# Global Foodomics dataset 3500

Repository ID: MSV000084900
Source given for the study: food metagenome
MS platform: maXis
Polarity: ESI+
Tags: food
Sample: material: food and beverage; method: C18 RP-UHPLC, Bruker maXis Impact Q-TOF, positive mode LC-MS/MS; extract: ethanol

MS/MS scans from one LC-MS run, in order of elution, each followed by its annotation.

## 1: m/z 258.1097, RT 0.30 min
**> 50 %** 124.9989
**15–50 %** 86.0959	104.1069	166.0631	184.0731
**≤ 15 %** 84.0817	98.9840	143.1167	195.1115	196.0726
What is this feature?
[M+H]+ of C8H20NO6P. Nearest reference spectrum Glycero-3-phosphocholine, C[N+](C)(C)CCOP(=O)([O-])OCC(O)CO; the fit is partial, so an isomer is as likely. Class: Glycerophospholipids.
Assigned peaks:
- 86.0959 C5H12N+ loss of C3H9O6P
- 98.9840 H4O4P+ loss of C8H17NO2
- 104.1069 C5H14NO+ loss of C3H7O5P
- 124.9989 C2H6O4P+ loss of C6H15NO2
- 166.0631 C5H13NO3P+ loss of C3H8O3
- 184.0731 C5H15NO4P+ loss of C3H6O2

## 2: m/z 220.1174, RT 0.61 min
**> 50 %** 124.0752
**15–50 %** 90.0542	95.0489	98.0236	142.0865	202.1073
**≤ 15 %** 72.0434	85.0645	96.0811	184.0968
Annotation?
[M+H]+ of C9H17NO5. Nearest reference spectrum pantothenic acid, CC(C)(CO)C(O)C(=O)NCCC(=O)O; the fit is partial, so an isomer is as likely. Belongs to Organic oxygen compounds / Organooxygen compounds.
Assigned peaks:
- 72.0434 C3H6NO+ loss of C6H12O4
- 85.0645 C5H9O+ loss of C4H9NO4
- 90.0542 C3H8NO2+ loss of C6H10O3
- 95.0489 C6H7O+ loss of C3H11NO4
- 96.0811 C6H10N+ loss of C3H8O5
- 98.0236 C4H4NO2+ loss of C5H14O3
- 124.0752 C7H10NO+ loss of C2H8O4
- 142.0865 C7H12NO2+ loss of C2H6O3
- 184.0968 C9H14NO3+ loss of 2 H2O
- 202.1073 C9H16NO4+ loss of H2O

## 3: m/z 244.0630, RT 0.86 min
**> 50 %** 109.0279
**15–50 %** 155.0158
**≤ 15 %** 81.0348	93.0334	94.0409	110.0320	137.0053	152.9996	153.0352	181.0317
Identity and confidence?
The ion is C10H14NO4S+.
Assigned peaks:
- 109.0279 C6H5O2+ loss of C4H9NO2S
- 137.0053 C7H5OS+ loss of C3H9NO3
- 152.9996 C7H5O2S+ loss of C3H9NO2
- 155.0158 C7H7O2S+ loss of C3H7NO2

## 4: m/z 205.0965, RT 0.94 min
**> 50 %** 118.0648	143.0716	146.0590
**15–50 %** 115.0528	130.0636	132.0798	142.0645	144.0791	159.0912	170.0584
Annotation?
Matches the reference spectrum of Tryptophan. Formula C11H12N2O2, ion [M+H]+, structure O=C(O)C(N)Cc1c[nH]c2ccccc12. Belongs to Indoles and derivatives.
Assigned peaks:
- 118.0648 C8H8N+ (piece *c1c[nH]c2ccccc12)
- 132.0798 C9H10N+ (piece *Cc1c[nH]c2ccccc12)
- 142.0645 C10H8N+ loss of CH5NO2
- 143.0716 C10H9N+•
- 146.0590 C9H8NO+ loss of C2H5NO
- 159.0912 C10H11N2+ tryptophan immonium

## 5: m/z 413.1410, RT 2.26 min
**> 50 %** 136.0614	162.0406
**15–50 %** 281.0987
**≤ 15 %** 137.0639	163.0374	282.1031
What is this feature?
[M+H]+ of N6-Threonylcarbamoyladenosine (C15H20N6O8); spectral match. CC(O)C(NC(=O)Nc1ncnc2c1ncn2C1OC(CO)C(O)C1O)C(=O)O. Belongs to Nucleosides, nucleotides, and analogues / Purine nucleosides.
Assigned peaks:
- 136.0614 C5H6N5+ protonated adenine
- 162.0406 C6H4N5O+
- 281.0987 C10H13N6O4+ (piece *n1cnc2c(NC(=O)NC(C(=O)O)C(C)O)ncnc21)

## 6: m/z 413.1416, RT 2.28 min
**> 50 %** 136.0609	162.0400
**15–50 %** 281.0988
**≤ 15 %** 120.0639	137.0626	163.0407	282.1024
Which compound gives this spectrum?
C15H20N6O8, seen as [M+H]+. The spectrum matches N6-Threonylcarbamoyladenosine, CC(O)C(NC(=O)Nc1ncnc2c1ncn2C1OC(CO)C(O)C1O)C(=O)O (MSI level 2). Compound class: Purine nucleosides.
Assigned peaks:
- 281.0988 C10H13N6O4+ (piece *n1cnc2c(NC(=O)NC(C(=O)O)C(C)O)ncnc21)

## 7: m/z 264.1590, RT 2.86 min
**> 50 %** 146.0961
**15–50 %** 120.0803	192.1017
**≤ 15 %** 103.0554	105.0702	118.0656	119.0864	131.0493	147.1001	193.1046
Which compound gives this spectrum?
The ion is C15H22NO3+. Likely class: Carboxylic acids and derivatives.
Assigned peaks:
- 105.0702 C8H9+ loss of C7H13NO3
- 118.0656 C8H8N+ loss of C7H14O3
- 120.0803 C8H10N+ loss of C7H12O3
- 131.0493 C9H7O+ loss of C6H15NO2
- 146.0961 C10H12N+ loss of C5H10O3
- 192.1017 C11H14NO2+ loss of C4H8O

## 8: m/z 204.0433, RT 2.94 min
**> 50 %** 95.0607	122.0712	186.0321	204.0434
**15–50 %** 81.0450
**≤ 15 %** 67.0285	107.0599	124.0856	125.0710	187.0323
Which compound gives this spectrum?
The ion is C6H10N3O3S+.
Assigned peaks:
- 67.0285 C3H3N2+ loss of C3H7NO3S
- 81.0450 C4H5N2+ loss of C2H5NO3S
- 95.0607 C5H7N2+ loss of CH3NO3S
- 107.0599 C6H7N2+ loss of H3NO3S
- 122.0712 C6H8N3+ loss of H2O3S
- 124.0856 C6H10N3+ loss of SO3
- 125.0710 C6H9N2O+ loss of HNO2S
- 186.0321 C6H8N3O2S+ loss of H2O
- 204.0434 precursor

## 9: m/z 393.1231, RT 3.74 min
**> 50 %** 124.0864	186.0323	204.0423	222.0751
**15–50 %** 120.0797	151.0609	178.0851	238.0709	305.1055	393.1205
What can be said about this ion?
C17H21N4O5S+; most likely C17H20N4O5S as [M+H]+. No structure assigned. Likely class: Benzene and substituted derivatives.
Assigned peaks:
- 120.0797 C8H10N+
- 124.0864 C6H10N3+
- 151.0609 C6H7N4O+
- 178.0851 C10H12NO2+
- 222.0751 C11H12NO4+ loss of C6H9N3OS
- 238.0709 C11H12NO5+ loss of C6H9N3S
- 305.1055 C14H17N4O2S+ loss of C3H4O3
- 393.1205 precursor

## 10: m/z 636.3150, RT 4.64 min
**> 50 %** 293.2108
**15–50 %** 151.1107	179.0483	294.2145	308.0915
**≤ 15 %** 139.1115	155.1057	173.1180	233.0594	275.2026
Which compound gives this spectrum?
The ion is C28H50N3O11S+. Likely class: Carboxylic acids and derivatives.
Assigned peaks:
- 139.1115 C9H15O+
- 151.1107 C10H15O+
- 155.1057 C9H15O2+
- 275.2026 C15H31O2S+
- 293.2108 C18H29O3+

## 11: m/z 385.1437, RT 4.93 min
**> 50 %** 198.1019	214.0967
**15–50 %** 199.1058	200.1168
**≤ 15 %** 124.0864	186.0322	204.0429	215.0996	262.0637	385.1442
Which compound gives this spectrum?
C18H21N6O2S+; most likely C18H20N6O2S as [M+H]+. No structure assigned. Likely class: Benzene and substituted derivatives.
Assigned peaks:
- 124.0864 C6H10N3+
- 186.0322 C6H8N3O2S+ loss of C12H13N3
- 200.1168 C12H14N3+ loss of C6H7N3O2S
- 214.0967 C12H12N3O+ loss of C6H9N3OS
- 262.0637 C12H12N3O2S+ loss of C6H9N3
- 385.1442 precursor
Chance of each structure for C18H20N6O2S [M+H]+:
- 23% Cc1cc(C)nc(Nc2ccc(S(=O)(=O)Nc3nc(C)cc(C)n3)cc2)n1 (in silico)
- 77% not listed

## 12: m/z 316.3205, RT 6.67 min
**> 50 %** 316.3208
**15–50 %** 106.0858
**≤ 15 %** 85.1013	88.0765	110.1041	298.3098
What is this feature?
The ion is C19H42NO2+.
Assigned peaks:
- 85.1013 C6H13+
- 298.3098 C19H40NO+ loss of H2O
- 316.3208 precursor

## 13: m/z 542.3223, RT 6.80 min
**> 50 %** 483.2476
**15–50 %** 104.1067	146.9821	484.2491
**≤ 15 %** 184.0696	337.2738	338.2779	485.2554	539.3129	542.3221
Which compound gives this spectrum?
C26H50NNaO7P+; most likely C26H50NO7P as [M+Na]+. No structure assigned. Likely class: Glycerophospholipids.
Assigned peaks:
- 104.1067 C5H14NO+
- 146.9821 C2H5NaO4P+
- 337.2738 C21H37O3+
- 483.2476 C23H41NaO7P+ loss of C3H9N
- 542.3221 precursor

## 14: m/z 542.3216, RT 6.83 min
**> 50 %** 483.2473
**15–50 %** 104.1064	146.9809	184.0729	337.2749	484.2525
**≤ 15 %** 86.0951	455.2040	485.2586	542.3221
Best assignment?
C26H50NNaO7P+; most likely C26H50NO7P as [M+Na]+. No structure assigned. Likely class: Glycerophospholipids.
Assigned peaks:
- 104.1064 C5H14NO+
- 146.9809 C2H5NaO4P+
- 337.2749 C24H35N+•
- 483.2473 C23H41NaO7P+ loss of C3H9N
- 542.3221 precursor

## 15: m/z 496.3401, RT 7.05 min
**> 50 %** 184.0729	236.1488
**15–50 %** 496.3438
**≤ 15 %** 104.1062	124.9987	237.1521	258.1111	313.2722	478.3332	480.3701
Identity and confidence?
lysophosphatidylcholine; LPC 16:0; C24H50NO7P; [M+H]+.
Assigned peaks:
- 104.1062 C5H14NO+
- 124.9987 C2H6O4P+
- 184.0729 C5H15NO4P+
- 313.2722 C19H37O3+ loss of C5H14NO4P
- 496.3438 precursor

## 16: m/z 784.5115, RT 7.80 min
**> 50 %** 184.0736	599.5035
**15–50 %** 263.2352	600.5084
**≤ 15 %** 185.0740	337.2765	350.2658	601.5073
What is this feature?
[M+H]+ of PS 36:4, C42H74NO10P (rule-based lipid annotation).
Assigned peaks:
- 263.2352 C18H31O+
- 599.5035 C39H67O4+ loss of C3H8NO6P

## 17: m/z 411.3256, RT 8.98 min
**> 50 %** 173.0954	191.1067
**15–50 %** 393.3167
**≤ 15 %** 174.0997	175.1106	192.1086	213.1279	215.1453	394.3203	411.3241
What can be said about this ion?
The ion is C28H43O2+. Likely class: Steroids and steroid derivatives.
Assigned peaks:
- 173.0954 C12H13O+
- 175.1106 C12H15O+
- 191.1067 C12H15O2+
- 213.1279 C15H17O+ loss of C13H26O
- 411.3241 precursor

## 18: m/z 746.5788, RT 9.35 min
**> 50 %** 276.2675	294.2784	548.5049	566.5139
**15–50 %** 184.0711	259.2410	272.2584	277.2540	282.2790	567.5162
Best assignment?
C41H80NO10+; most likely C41H79NO10 as [M+H]+. No structure assigned. Likely class: Sphingolipids.
Assigned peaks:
- 259.2410 C19H31+
- 272.2584 C16H34NO2+
- 276.2675 C19H34N+
- 282.2790 C18H36NO+
- 294.2784 C19H36NO+
- 548.5049 C35H66NO3+ loss of C6H14O7
- 566.5139 C35H68NO4+ loss of C6H12O6

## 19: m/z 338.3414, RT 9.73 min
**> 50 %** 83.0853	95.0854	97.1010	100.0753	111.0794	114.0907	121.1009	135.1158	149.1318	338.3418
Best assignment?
The ion is C22H44NO+. Likely class: Fatty Acyls.
Assigned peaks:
- 83.0853 C6H11+
- 95.0854 C7H11+
- 97.1010 C7H13+
- 100.0753 C5H10NO+
- 111.0794 C7H11O+
- 114.0907 C6H12NO+
- 121.1009 C9H13+
- 135.1158 C10H15+
- 149.1318 C11H17+ loss of C11H27NO
- 338.3418 precursor

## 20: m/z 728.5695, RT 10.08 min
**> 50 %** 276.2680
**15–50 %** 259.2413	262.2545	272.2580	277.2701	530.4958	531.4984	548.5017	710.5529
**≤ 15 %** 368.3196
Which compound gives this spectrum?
[M+H]+ of HexCer 35:2;O3, C41H77NO9.
Assigned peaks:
- 259.2413 C19H31+
- 272.2580 C16H34NO2+
- 276.2680 C19H34N+
- 531.4984 C32H67O5+ loss of C9H11NO4
- 548.5017 C35H66NO3+ loss of C6H12O6
- 710.5529 C41H76NO8+ loss of H2O
